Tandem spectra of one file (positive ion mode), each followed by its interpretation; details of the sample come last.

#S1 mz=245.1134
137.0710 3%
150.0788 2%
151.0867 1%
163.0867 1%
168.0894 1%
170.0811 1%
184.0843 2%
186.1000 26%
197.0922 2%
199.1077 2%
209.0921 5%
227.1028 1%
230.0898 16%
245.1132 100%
The ion is C10H17N2O5+. Estimated probability 1.00. It comes off at 49 s.
Assigned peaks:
  137.0710 C7H9N2O+
  151.0867 C8H11N2O+ (loss of C2H6O4)
  197.0922 C9H13N2O3+ (loss of CH4O2)
  199.1077 C9H15N2O3+ (loss of CH2O2)
  209.0921 C10H13N2O3+ (loss of 2 H2O)
  227.1028 C10H15N2O4+ (loss of H2O)
  230.0898 C9H14N2O5+•
  245.1132 C10H17N2O5+ (precursor)

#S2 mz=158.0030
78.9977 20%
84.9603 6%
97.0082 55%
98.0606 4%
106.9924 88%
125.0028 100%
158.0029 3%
No confident match or formula. It comes off at 48 s.

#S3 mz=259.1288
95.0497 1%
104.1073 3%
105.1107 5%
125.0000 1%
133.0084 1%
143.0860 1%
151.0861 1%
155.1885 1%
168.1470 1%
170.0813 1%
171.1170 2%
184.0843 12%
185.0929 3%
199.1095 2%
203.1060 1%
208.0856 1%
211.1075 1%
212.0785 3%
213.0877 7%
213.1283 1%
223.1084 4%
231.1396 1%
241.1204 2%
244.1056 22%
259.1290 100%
Ion C11H19N2O5+, likely [M+H]+ of C11H18N2O5; structure open. Estimated probability 0.97. It comes off at 50 s.
Candidates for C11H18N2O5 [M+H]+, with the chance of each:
  aplysiapalythine C, CN=C1CC(O)(CO)CC(NCC(=O)O)=C1OC: 0.29
  COC1=C(NC=C(O)CO)CC(O)(CO)CC1=N (in silico): 0.06
  none of these: 0.65
Assigned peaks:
  95.0497 C6H7O+
  104.1073 C5H14NO+
  170.0813 C8H12NO3+ (loss of C3H7NO2)
  184.0843 C8H12N2O3+•
  185.0929 C8H13N2O3+ (loss of C3H6O2)
  213.0877 C9H13N2O4+ (loss of C2H6O)
  223.1084 C11H15N2O3+ (loss of 2 H2O)
  244.1056 C10H16N2O5+•
  259.1290 C11H19N2O5+ (precursor)

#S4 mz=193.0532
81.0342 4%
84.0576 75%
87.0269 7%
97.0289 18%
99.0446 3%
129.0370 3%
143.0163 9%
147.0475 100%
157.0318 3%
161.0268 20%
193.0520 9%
Ion C7H13O4S+, likely [M+H]+ of C7H12O4S; structure open. Estimated probability 0.94. It comes off at 60 s.
Assigned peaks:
  87.0269 C4H7S+
  97.0289 C5H5O2+ (loss of C2H8O2S)
  143.0163 C6H7O2S+ (loss of CH6O2)
  147.0475 C6H11O2S+ (loss of CH2O2)
  161.0268 C6H9O3S+ (loss of CH4O)
  193.0520 C7H13O4S+ (precursor)

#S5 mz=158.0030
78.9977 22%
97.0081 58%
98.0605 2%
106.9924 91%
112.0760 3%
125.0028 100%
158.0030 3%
No confident match or formula. It comes off at 54 s.

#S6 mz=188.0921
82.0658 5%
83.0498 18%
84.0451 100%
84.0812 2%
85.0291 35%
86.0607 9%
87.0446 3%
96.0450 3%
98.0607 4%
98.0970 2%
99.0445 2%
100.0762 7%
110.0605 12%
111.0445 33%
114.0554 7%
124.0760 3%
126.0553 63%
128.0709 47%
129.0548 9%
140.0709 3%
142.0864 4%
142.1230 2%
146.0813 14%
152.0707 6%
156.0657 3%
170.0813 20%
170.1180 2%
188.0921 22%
The ion is C8H14NO4+. Estimated probability 1.00. It comes off at 59 s.
Assigned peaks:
  82.0658 C5H8N+
  83.0498 C5H7O+
  84.0451 C4H6NO+
  85.0291 C4H5O2+
  86.0607 C4H8NO+
  98.0607 C5H8NO+ (loss of C3H6O3)
  100.0762 C5H10NO+ (loss of C3H4O3)
  110.0605 C6H8NO+ (loss of C2H6O3)
  111.0445 C6H7O2+ (loss of C2H7NO2)
  114.0554 C5H8NO2+ (loss of C3H6O2)
  126.0553 C6H8NO2+ (loss of C2H6O2)
  128.0709 C6H10NO2+ (loss of C2H4O2)
  129.0548 C6H9O3+ (loss of C2H5NO)
  146.0813 C6H12NO3+ (loss of C2H2O)
  152.0707 C8H10NO2+ (loss of 2 H2O)
  170.0813 C8H12NO3+ (loss of H2O)
  188.0921 C8H14NO4+ (precursor)

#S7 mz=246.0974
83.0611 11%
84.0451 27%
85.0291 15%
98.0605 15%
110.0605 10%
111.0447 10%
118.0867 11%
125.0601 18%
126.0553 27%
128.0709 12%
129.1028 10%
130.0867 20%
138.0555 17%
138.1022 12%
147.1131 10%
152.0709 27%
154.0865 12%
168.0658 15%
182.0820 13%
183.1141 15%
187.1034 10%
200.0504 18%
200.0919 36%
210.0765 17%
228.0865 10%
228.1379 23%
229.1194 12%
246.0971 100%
The ion is C10H16NO6+. Estimated probability 1.00. It comes off at 53 s.
Assigned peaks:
  84.0451 C4H6NO+
  85.0291 C4H5O2+
  98.0605 C5H8NO+
  110.0605 C6H8NO+
  111.0447 C6H7O2+
  118.0867 C5H12NO2+
  125.0601 C7H9O2+
  126.0553 C6H8NO2+
  128.0709 C6H10NO2+
  130.0867 C6H12NO2+
  138.0555 C7H8NO2+
  152.0709 C8H10NO2+ (loss of C2H6O4)
  154.0865 C8H12NO2+ (loss of C2H4O4)
  168.0658 C8H10NO3+ (loss of C2H6O3)
  182.0820 C9H12NO3+ (loss of CH2O2 + H2O)
  200.0919 C9H14NO4+ (loss of CH2O2)
  210.0765 C10H12NO4+ (loss of 2 H2O)
  246.0971 C10H16NO6+ (precursor)

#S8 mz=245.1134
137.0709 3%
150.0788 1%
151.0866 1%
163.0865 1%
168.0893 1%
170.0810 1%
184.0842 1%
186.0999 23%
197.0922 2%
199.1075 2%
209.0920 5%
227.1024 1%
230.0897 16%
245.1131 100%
The ion is C10H17N2O5+. Estimated probability 1.00. It comes off at 37 s.
Assigned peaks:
  137.0709 C7H9N2O+
  151.0866 C8H11N2O+ (loss of C2H6O4)
  197.0922 C9H13N2O3+ (loss of CH4O2)
  199.1075 C9H15N2O3+ (loss of CH2O2)
  209.0920 C10H13N2O3+ (loss of 2 H2O)
  230.0897 C9H14N2O5+•
  245.1131 C10H17N2O5+ (precursor)

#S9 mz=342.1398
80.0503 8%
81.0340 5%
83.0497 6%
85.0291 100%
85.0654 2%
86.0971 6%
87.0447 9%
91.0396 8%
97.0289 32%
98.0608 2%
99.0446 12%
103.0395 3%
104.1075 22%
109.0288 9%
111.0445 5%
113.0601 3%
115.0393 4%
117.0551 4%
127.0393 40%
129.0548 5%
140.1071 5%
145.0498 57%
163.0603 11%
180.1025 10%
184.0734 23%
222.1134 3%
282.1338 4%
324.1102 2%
The ion is C12H24NO10+. Estimated probability 1.00. It comes off at 52 s.
Assigned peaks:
  81.0340 C5H5O+
  83.0497 C5H7O+
  85.0291 C4H5O2+
  87.0447 C4H7O2+
  91.0396 C3H7O3+
  97.0289 C5H5O2+
  99.0446 C5H7O2+
  109.0288 C6H5O2+
  111.0445 C6H7O2+
  115.0393 C5H7O3+
  117.0551 C5H9O3+
  127.0393 C6H7O3+
  129.0548 C6H9O3+
  145.0498 C6H9O4+
  163.0603 C6H11O5+
  180.1025 C10H14NO2+
  184.0734 C9H12O4+•

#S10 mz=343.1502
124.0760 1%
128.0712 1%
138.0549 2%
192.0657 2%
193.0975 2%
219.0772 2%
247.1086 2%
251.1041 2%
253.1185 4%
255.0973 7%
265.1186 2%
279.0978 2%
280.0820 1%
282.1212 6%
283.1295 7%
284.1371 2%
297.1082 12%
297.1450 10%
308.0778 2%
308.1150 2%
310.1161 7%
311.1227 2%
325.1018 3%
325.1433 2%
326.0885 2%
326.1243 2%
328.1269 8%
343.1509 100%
Ion C15H23N2O7+, likely [M+H]+ of C15H22N2O7; structure open. Estimated probability 0.97. It comes off at 62 s.
Assigned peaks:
  124.0760 C7H10NO+
  128.0712 C6H10NO2+
  138.0549 C7H8NO2+
  192.0657 C10H10NO3+
  193.0975 C10H13N2O2+
  247.1086 C13H15N2O3+ (loss of C2H8O4)
  251.1041 C12H15N2O4+ (loss of C3H8O3)
  253.1185 C12H17N2O4+ (loss of C3H6O3)
  265.1186 C13H17N2O4+ (loss of C2H6O3)
  279.0978 C13H15N2O5+ (loss of C2H8O2)
  280.0820 C13H14NO6+ (loss of C2H9NO)
  282.1212 C13H18N2O5+•
  283.1295 C13H19N2O5+ (loss of C2H4O2)
  284.1371 C13H20N2O5+•
  297.1082 C13H17N2O6+ (loss of C2H6O)
  297.1450 C14H21N2O5+ (loss of CH2O2)
  308.1150 C15H18NO6+ (loss of H2O + NH3)
  310.1161 C14H18N2O6+•
  326.1243 C15H20NO7+ (loss of NH3)
  328.1269 C14H20N2O7+•
  343.1509 C15H23N2O7+ (precursor)

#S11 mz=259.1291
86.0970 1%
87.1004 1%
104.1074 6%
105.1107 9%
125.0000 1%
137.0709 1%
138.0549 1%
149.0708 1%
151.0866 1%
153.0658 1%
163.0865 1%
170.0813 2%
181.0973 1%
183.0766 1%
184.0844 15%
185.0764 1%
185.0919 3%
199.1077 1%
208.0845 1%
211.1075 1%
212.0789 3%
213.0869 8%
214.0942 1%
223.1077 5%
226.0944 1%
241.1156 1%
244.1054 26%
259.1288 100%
Ion C11H19N2O5+, likely [M+H]+ of C11H18N2O5; structure open. Estimated probability 0.97. It comes off at 38 s.
Candidates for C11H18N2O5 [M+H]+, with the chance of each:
  aplysiapalythine C, CN=C1CC(O)(CO)CC(NCC(=O)O)=C1OC: 0.29
  COC1=C(NC=C(O)CO)CC(O)(CO)CC1=N (in silico): 0.06
  none of these: 0.65
Assigned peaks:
  104.1074 C5H14NO+
  151.0866 C8H11N2O+
  163.0865 C9H11N2O+ (loss of C2H8O4)
  170.0813 C8H12NO3+ (loss of C3H7NO2)
  184.0844 C8H12N2O3+•
  185.0919 C8H13N2O3+ (loss of C3H6O2)
  199.1077 C9H15N2O3+ (loss of C2H4O2)
  213.0869 C9H13N2O4+ (loss of C2H6O)
  223.1077 C11H15N2O3+ (loss of 2 H2O)
  244.1054 C10H16N2O5+•
  259.1288 C11H19N2O5+ (precursor)

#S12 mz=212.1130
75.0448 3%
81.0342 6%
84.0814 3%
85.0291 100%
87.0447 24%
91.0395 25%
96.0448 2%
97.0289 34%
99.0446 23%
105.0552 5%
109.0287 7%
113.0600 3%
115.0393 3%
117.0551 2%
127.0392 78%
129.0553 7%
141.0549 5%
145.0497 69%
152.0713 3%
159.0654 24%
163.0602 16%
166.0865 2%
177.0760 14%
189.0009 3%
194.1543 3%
Ion C7H18NO6+, likely [M+NH4]+ of C7H14O6; structure open. Estimated probability 0.99. It comes off at 45 s.
Assigned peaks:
  81.0342 C5H5O+
  85.0291 C4H5O2+
  87.0447 C4H7O2+
  91.0395 C3H7O3+
  97.0289 C5H5O2+
  99.0446 C5H7O2+
  105.0552 C4H9O3+
  109.0287 C6H5O2+
  127.0392 C6H7O3+ (loss of CH11NO3)
  129.0553 C6H9O3+ (loss of CH9NO3)
  141.0549 C7H9O3+ (loss of H9NO3)
  145.0497 C6H9O4+ (loss of CH9NO2)
  159.0654 C7H11O4+ (loss of 2 H2O + NH3)
  163.0602 C6H11O5+ (loss of CH7NO)
  177.0760 C7H13O5+ (loss of H2O + NH3)

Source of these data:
Source given for the study: environmental samples
Instrument: Q Exactive
Preparation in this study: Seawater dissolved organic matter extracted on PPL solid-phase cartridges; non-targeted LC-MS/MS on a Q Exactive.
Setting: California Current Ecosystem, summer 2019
Extract: PPL solid-phase extraction
Material: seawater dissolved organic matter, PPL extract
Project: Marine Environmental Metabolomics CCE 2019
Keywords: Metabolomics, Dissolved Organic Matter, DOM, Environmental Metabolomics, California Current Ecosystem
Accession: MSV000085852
